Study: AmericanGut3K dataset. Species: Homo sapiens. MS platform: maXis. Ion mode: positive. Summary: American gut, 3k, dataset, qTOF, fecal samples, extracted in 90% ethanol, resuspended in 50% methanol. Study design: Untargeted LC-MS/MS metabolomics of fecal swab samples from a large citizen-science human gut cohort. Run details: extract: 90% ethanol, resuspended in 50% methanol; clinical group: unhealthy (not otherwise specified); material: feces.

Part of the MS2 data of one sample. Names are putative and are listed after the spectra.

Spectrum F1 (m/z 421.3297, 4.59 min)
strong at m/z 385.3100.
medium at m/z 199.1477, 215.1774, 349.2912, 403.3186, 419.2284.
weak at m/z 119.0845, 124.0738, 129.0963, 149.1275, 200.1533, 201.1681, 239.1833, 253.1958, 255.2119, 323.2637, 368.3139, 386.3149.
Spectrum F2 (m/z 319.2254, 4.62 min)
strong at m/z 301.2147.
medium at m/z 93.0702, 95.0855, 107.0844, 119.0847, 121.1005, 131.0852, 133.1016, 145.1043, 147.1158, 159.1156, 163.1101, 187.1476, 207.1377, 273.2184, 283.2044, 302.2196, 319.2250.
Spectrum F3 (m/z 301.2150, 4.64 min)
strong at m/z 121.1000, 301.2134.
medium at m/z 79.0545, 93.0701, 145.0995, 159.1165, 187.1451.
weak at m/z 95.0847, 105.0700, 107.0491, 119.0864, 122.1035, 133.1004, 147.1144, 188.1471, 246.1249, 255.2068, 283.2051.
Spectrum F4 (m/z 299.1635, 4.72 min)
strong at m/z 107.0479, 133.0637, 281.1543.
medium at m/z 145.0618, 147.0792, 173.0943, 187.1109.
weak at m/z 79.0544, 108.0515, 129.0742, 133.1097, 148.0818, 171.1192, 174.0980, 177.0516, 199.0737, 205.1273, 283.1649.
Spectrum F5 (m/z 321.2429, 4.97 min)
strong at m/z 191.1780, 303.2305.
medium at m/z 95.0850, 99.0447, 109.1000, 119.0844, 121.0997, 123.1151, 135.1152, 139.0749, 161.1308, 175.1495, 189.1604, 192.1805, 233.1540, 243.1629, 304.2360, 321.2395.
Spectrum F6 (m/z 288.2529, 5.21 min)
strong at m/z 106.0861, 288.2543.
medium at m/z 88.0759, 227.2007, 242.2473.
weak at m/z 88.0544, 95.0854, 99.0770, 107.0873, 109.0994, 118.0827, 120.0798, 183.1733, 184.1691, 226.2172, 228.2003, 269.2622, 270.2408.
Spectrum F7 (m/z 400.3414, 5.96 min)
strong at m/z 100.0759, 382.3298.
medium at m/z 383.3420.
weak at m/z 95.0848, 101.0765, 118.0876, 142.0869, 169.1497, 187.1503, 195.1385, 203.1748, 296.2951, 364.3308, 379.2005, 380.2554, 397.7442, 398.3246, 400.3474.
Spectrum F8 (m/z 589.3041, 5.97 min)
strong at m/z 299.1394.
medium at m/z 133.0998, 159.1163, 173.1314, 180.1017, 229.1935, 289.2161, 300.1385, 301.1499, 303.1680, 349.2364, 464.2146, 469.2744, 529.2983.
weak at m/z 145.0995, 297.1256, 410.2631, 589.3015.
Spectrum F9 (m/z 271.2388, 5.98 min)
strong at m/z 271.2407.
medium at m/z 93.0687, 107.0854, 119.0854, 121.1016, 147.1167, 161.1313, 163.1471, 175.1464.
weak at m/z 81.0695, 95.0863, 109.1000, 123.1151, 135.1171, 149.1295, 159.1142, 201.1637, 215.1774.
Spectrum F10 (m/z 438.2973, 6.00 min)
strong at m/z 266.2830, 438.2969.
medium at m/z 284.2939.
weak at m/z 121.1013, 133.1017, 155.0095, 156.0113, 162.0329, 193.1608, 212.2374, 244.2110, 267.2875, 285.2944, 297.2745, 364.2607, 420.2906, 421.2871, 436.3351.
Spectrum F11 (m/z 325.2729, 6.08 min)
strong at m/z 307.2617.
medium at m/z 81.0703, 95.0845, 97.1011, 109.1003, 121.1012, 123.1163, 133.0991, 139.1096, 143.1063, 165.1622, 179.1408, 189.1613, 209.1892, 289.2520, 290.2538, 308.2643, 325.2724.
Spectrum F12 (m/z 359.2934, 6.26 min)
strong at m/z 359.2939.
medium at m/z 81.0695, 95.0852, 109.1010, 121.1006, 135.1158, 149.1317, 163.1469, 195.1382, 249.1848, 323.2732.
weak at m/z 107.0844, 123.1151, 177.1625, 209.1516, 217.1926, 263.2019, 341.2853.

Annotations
F1 (421.3297): The ion is C26H45O4+.
Ranked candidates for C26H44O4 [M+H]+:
- 0.14 COC(=O)CCC(C)C1CCC2C3C(CCC12C)C1(C)CCC(O)CC1CC3(C)O
- 0.09 Obeticholic acid, CCC1C(O)C2C3CCC(C(C)CCC(=O)O)C3(C)CCC2C2(C)CCC(O)CC12
- 0.04 CCC1(O)CC2CC(O)CCC2(C)C2CCC3(C)C(C(C)CCC(=O)O)CCC3C21
- 0.73 not listed
Fragment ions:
- 119.0845 C9H11+
- 199.1477 C15H19+
- 215.1774 C16H23+
- 385.3100 C26H41O2+ (loss of 2 H2O)
- 403.3186 C26H43O3+ (loss of H2O)
F2 (319.2254): The ion is C20H31O3+.
Fragment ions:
- 93.0702 C7H9+
- 95.0855 C7H11+
- 107.0844 C8H11+
- 119.0847 C9H11+
- 121.1005 C9H13+
- 131.0852 C10H11+
- 133.1016 C10H13+
- 147.1158 C11H15+
- 159.1156 C12H15+
- 163.1101 C11H15O+
- 187.1476 C14H19+
- 207.1377 C13H19O2+
- 273.2184 C19H29O+ (loss of CH2O2)
- 283.2044 C20H27O+ (loss of 2 H2O)
- 301.2147 C20H29O2+ (loss of H2O)
- 319.2250 C20H31O3+ precursor
F3 (301.2150): The ion is C20H29O2+.
Fragment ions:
- 79.0545 C6H7+
- 93.0701 C7H9+
- 95.0847 C7H11+
- 105.0700 C8H9+
- 107.0491 C7H7O+
- 121.1000 C9H13+
- 133.1004 C10H13+
- 145.0995 C11H13+
- 159.1165 C12H15+
- 283.2051 C20H27O+ (loss of H2O)
- 301.2134 C20H29O2+ precursor
F4 (299.1635): The ion is C19H23O3+.
Fragment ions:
- 79.0544 C6H7+
- 107.0479 C7H7O+
- 133.0637 C9H9O+
- 147.0792 C10H11O+
- 173.0943 C12H13O+
- 187.1109 C13H15O+
- 199.0737 C13H11O2+
F5 (321.2429): The ion is C20H33O3+.
Fragment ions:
- 95.0850 C7H11+
- 109.1000 C8H13+
- 119.0844 C9H11+
- 121.0997 C9H13+
- 123.1151 C9H15+
- 135.1152 C10H15+
- 139.0749 C8H11O2+
- 161.1308 C12H17+
- 191.1780 C14H23+
- 233.1540 C15H21O2+ (loss of C5H12O)
- 303.2305 C20H31O2+ (loss of H2O)
- 321.2395 C20H33O3+ precursor
F6 (288.2529): Formula C16H33NO3, ion [M+H]+. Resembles Lauryl diethanolamide (CCCCCCCCCCCC(=O)N(CCO)CCO) but not peak for peak; possibly an isomer. Chain isomers are possible. Belongs to Fatty Acyls.
Fragment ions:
- 88.0759 C4H10NO+
- 95.0854 C7H11+
- 106.0861 C4H12NO2+
- 227.2007 C14H27O2+ (loss of C2H7NO)
- 270.2408 C16H32NO2+ (loss of H2O)
- 288.2543 C16H34NO3+ precursor
F7 (400.3414): The ion is C23H46NO4+.
Fragment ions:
- 100.0759 C5H10NO+
- 296.2951 C19H38NO+
- 382.3298 C23H44NO3+ (loss of H2O)
F8 (589.3041): Likely formula C33H40N4O6 ([M+H]+, ion C33H41N4O6+). Likely class: Tetrapyrroles and derivatives.
Fragment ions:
- 133.0998 C10H13+
- 145.0995 C11H13+
- 159.1163 C12H15+
- 173.1314 C13H17+
- 180.1017 C10H14NO2+
- 229.1935 C17H25+
- 289.2161 C19H29O2+
- 297.1256 C22H17O+
- 300.1385 C21H18NO+
- 301.1499 C12H21N4O5+
- 303.1680 C17H23N2O3+
- 464.2146 C26H30N3O5+
- 589.3015 C33H41N4O6+ precursor
F9 (271.2388): The ion is C20H31+.
Fragment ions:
- 81.0695 C6H9+
- 93.0687 C7H9+
- 107.0854 C8H11+
- 109.1000 C8H13+
- 119.0854 C9H11+
- 121.1016 C9H13+
- 123.1151 C9H15+
- 135.1171 C10H15+
- 147.1167 C11H15+
- 161.1313 C12H17+
- 163.1471 C12H19+
- 175.1464 C13H19+ (loss of C7H12)
- 201.1637 C15H21+ (loss of C5H10)
- 215.1774 C16H23+ (loss of C4H8)
- 271.2407 C20H31+ precursor
F10 (438.2973): Likely formula C21H44NO6P ([M+H]+, ion C21H45NO6P+). Likely class: Glycerophospholipids.
Fragment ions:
- 121.1013 C9H13+
- 155.0095 C3H8O5P+
- 212.2374 C14H30N+
- 266.2830 C18H36N+
- 284.2939 C18H38NO+
- 364.2607 C18H39NO4P+ (loss of C3H6O2)
- 438.2969 C21H45NO6P+ precursor
F11 (325.2729): The ion is C20H37O3+.
Fragment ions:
- 81.0703 C6H9+
- 95.0845 C7H11+
- 97.1011 C7H13+
- 109.1003 C8H13+
- 121.1012 C9H13+
- 123.1163 C9H15+
- 143.1063 C8H15O2+
- 165.1622 C12H21+
- 209.1892 C14H25O+
- 289.2520 C20H33O+ (loss of 2 H2O)
- 307.2617 C20H35O2+ (loss of H2O)
- 325.2724 C20H37O3+ precursor
F12 (359.2934): The ion is C24H39O2+. Likely class: Steroids and steroid derivatives. May be an in-source fragment.
Fragment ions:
- 81.0695 C6H9+
- 95.0852 C7H11+
- 107.0844 C8H11+
- 109.1010 C8H13+
- 121.1006 C9H13+
- 123.1151 C9H15+
- 135.1158 C10H15+
- 149.1317 C11H17+
- 163.1469 C12H19+
- 177.1625 C13H21+
- 195.1382 C12H19O2+
- 209.1516 C13H21O2+
- 217.1926 C16H25+
- 249.1848 C16H25O2+
- 323.2732 C24H35+ (loss of 2 H2O)
- 359.2939 C24H39O2+ precursor
